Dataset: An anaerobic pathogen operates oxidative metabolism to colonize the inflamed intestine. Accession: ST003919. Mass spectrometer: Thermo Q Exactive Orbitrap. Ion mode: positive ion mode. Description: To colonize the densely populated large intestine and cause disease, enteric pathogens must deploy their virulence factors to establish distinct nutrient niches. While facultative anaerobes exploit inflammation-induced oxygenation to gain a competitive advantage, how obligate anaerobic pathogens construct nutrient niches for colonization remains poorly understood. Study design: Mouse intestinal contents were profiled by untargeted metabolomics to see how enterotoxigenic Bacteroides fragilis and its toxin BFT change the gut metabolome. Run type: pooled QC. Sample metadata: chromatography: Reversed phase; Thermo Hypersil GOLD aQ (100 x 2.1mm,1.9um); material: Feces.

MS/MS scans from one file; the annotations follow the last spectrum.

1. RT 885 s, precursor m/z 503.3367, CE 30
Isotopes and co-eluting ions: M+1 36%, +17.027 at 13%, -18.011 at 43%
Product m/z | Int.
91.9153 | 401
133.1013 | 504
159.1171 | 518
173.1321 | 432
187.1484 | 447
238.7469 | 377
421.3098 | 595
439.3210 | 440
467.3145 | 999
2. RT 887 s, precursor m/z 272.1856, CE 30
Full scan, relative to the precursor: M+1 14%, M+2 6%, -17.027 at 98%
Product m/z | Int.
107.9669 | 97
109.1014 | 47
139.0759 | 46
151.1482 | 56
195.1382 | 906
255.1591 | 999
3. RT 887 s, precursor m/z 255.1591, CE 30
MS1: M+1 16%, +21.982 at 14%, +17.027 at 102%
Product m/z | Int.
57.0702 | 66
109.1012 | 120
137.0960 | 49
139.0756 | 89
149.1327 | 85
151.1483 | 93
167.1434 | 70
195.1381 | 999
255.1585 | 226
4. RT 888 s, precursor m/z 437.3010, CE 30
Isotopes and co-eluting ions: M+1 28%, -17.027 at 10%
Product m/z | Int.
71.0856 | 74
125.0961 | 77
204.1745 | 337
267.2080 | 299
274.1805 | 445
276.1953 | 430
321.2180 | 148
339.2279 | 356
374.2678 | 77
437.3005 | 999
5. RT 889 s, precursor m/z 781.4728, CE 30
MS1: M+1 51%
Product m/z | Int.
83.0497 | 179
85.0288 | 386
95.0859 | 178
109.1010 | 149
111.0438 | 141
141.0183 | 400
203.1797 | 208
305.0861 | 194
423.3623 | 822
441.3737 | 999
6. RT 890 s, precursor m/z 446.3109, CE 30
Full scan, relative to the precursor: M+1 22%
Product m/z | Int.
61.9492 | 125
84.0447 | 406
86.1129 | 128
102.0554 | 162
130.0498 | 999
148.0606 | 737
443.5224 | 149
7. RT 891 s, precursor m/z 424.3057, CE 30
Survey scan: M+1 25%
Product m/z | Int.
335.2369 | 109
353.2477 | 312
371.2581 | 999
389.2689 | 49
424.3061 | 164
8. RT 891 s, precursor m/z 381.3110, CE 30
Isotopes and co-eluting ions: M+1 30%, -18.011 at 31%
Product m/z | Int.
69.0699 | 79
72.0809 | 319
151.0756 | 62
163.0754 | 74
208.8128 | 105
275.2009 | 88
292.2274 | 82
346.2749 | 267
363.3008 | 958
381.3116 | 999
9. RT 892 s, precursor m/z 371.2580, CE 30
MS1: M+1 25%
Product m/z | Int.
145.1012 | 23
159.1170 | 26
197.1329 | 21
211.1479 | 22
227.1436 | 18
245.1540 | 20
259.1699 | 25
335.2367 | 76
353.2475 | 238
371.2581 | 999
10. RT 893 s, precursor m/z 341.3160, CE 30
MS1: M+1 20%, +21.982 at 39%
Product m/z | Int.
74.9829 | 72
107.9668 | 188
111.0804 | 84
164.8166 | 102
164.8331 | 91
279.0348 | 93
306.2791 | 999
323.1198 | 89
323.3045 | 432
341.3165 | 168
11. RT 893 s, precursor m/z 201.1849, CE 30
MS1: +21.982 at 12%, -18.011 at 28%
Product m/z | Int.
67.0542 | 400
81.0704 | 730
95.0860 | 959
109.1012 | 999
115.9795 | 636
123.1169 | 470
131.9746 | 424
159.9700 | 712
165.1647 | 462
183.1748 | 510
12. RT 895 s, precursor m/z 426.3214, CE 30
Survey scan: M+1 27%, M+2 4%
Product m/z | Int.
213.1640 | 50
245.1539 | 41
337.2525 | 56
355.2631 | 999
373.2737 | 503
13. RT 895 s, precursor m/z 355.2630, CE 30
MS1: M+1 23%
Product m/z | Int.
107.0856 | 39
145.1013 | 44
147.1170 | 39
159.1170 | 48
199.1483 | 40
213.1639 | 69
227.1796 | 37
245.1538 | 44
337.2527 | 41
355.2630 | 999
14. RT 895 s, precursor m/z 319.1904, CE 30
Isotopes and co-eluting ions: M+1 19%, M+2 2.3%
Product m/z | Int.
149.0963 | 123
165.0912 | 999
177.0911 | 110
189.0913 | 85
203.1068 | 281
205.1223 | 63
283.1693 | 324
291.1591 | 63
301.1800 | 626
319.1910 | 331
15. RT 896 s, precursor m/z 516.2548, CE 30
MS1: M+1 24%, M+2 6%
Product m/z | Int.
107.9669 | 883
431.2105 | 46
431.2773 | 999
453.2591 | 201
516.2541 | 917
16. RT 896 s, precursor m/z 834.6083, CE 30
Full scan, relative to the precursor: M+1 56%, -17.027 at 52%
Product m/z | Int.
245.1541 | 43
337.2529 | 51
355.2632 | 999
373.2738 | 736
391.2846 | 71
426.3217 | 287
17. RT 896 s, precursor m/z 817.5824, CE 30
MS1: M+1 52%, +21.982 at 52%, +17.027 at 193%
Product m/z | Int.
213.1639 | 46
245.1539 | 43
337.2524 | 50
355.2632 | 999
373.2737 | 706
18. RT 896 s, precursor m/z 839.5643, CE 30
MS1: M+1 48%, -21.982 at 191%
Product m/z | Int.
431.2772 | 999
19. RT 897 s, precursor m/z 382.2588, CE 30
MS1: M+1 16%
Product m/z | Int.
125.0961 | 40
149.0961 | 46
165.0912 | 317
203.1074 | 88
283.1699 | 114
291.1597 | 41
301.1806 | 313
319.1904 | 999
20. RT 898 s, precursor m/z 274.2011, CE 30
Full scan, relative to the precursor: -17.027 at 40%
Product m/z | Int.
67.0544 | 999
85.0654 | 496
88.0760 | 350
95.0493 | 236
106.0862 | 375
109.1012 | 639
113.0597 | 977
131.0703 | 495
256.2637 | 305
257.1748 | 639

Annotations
1 (503.3367): Ion formula C30H47O6+; adduct and structure open.
Assigned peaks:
467.3145 C30H43O4+ loss of 2 H2O
439.3210 C29H43O3+ loss of CH2O2 + H2O
421.3098 C29H41O2+ loss of CH6O4
187.1484 C14H19+
173.1321 C13H17+
159.1171 C12H15+
133.1013 C10H13+
2 (272.1856): Ion formula C14H26NO4+; adduct and structure open.
Assigned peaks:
255.1591 C14H23O4+ loss of NH3
195.1382 C12H19O2+ loss of C2H7NO2
151.1482 C11H19+
139.0759 C8H11O2+
109.1014 C8H13+
3 (255.1591): Ion formula C14H23O4+; adduct and structure open.
Assigned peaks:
255.1585 precursor
195.1381 C12H19O2+ loss of C2H4O2
167.1434 C11H19O+ loss of C3H4O3
151.1483 C11H19+
149.1327 C11H17+
139.0756 C8H11O2+
137.0960 C9H13O+
109.1012 C8H13+
57.0702 C4H9+
4 (437.3010): Ion formula C24H41N2O5+; adduct and structure open.
Assigned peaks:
437.3005 precursor
339.2279 C18H31N2O4+ loss of C6H10O
321.2180 C18H29N2O3+
276.1953 C17H26NO2+
274.1805 C17H24NO2+
204.1745 C14H22N+
125.0961 C8H13O+
71.0856 C5H11+
5 (781.4728): Likely formula C42H68O13 ([M+H]+, ion C42H69O13+).
Assigned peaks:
441.3737 C30H49O2+
423.3623 C30H47O+
305.0861 C12H17O9+
203.1797 C15H23+
141.0183 C6H5O4+
111.0438 C6H7O2+
109.1010 C8H13+
95.0859 C7H11+
85.0288 C4H5O2+
83.0497 C5H7O+
6 (446.3109): Likely formula C23H43NO7 ([M+H]+, ion C23H44NO7+). Likely class: Carboxylic acids and derivatives.
Assigned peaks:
148.0606 C5H10NO4+
130.0498 C5H8NO3+
102.0554 C4H8NO2+
84.0447 C4H6NO+
Ranked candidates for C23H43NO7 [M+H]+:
CCCCCCCCC(O)C(O)CCCCCCCC(=O)NC(CCC(=O)O)C(=O)O (in silico) 6%
O=C(O)CCC(NC(=O)CC(O)CCCCCCCCCCCCCCCO)C(=O)O (in silico) 5%
CCCCCC(OC(=O)CCC(N)C(=O)O)C(O)CCCCCCCCCCC(=O)O 5%
none of these 84%
7 (424.3057): Ion formula C24H42NO5+; adduct and structure open. Likely class: Steroids and steroid derivatives.
Assigned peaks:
424.3061 precursor
389.2689 C24H37O4+ loss of H2O + NH3
371.2581 C24H35O3+ loss of 2 H2O + NH3
353.2477 C24H33O2+ loss of H9NO3
335.2369 C24H31O+ loss of H11NO4
8 (381.3110): Likely formula C22H40N2O3 ([M+H]+, ion C22H41N2O3+).
Assigned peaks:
381.3116 precursor
363.3008 C22H39N2O2+ loss of H2O
346.2749 C22H36NO2+ loss of H2O + NH3
292.2274 C18H30NO2+ loss of C4H11NO
163.0754 C10H11O2+
151.0756 C9H11O2+
72.0809 C4H10N+
69.0699 C5H9+
9 (371.2580): Ion formula C24H35O3+; adduct and structure open. Likely class: Steroids and steroid derivatives.
Assigned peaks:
371.2581 precursor
353.2475 C24H33O2+ loss of H2O
335.2367 C24H31O+ loss of 2 H2O
259.1699 C17H23O2+
245.1540 C16H21O2+
227.1436 C16H19O+
211.1479 C16H19+
197.1329 C15H17+
159.1170 C12H15+
145.1012 C11H13+
10 (341.3160): Ion formula C20H41N2O2+; adduct and structure open.
Assigned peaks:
341.3165 precursor
306.2791 C20H36NO+ loss of H2O + NH3
111.0804 C7H11O+
11 (201.1849): Ion formula C12H25O2+; adduct and structure open.
Assigned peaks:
183.1748 C12H23O+ loss of H2O
165.1647 C12H21+ loss of 2 H2O
123.1169 C9H15+ loss of C3H10O2
109.1012 C8H13+ loss of C4H12O2
95.0860 C7H11+
81.0704 C6H9+
67.0542 C5H7+
12 (426.3214): cholic acid, C24H40O5, [M+NH4]+, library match (level 2). SMILES CC(CCC(=O)O)C1CCC2C3C(O)CC4CC(O)CCC4(C)C3CC(O)C12C Possibly an in-source product of 16.
Assigned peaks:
373.2737 C24H37O3+ loss of 2 H2O + NH3
355.2631 C24H35O2+ loss of H9NO3
337.2525 C24H33O+ loss of H11NO4
213.1640 C16H21+
13 (355.2630): Ion formula C24H35O2+; adduct and structure open. Likely class: Steroids and steroid derivatives.
Assigned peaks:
355.2630 precursor
337.2527 C24H33O+ loss of H2O
245.1538 C16H21O2+
227.1796 C17H23+
213.1639 C16H21+
199.1483 C15H19+
159.1170 C12H15+
147.1170 C11H15+
145.1013 C11H13+
107.0856 C8H11+
14 (319.1904): Ion formula C19H27O4+; adduct and structure open.
Assigned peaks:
319.1910 precursor
301.1800 C19H25O3+ loss of H2O
291.1591 C17H23O4+ loss of C2H4
283.1693 C19H23O2+ loss of 2 H2O
205.1223 C13H17O2+
203.1068 C13H15O2+
189.0913 C12H13O2+
177.0911 C11H13O2+
165.0912 C10H13O2+
149.0963 C10H13O+
15 (516.2548): Unknown.
16 (834.6083): Ion formula C48H84NO10+; adduct and structure open.
Assigned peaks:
426.3217 C24H44NO5+
391.2846 C24H39O4+
373.2738 C24H37O3+
355.2632 C24H35O2+
337.2529 C24H33O+
245.1541 C16H21O2+
17 (817.5824): Ion formula C48H81O10+; adduct and structure open.
Assigned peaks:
373.2737 C24H37O3+
355.2632 C24H35O2+
337.2524 C24H33O+
245.1539 C16H21O2+
213.1639 C16H21+
Ranked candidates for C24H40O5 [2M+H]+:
cholic acid, CC(CCC(=O)O)C1CCC2C3C(O)CC4CC(O)CCC4(C)C3CC(O)C12C 30%
none of these 70%
18 (839.5643): Ion formula C48H80NaO10+; adduct and structure open. Another ion of the same compound would help confirm this.
Assigned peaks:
431.2772 C24H40NaO5+
19 (382.2588): Ion formula C21H36NO5+; adduct and structure open.
Assigned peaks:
319.1904 C19H27O4+ loss of C2H9NO
301.1806 C19H25O3+ loss of C2H11NO2
283.1699 C19H23O2+ loss of C2H13NO3
203.1074 C13H15O2+
165.0912 C10H13O2+
149.0961 C10H13O+
125.0961 C8H13O+
20 (274.2011): Ion formula C14H28NO4+; adduct and structure open.
Assigned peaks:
257.1748 C14H25O4+ loss of NH3
131.0703 C6H11O3+
113.0597 C6H9O2+
109.1012 C8H13+
95.0493 C6H7O+
85.0654 C5H9O+
67.0544 C5H7+
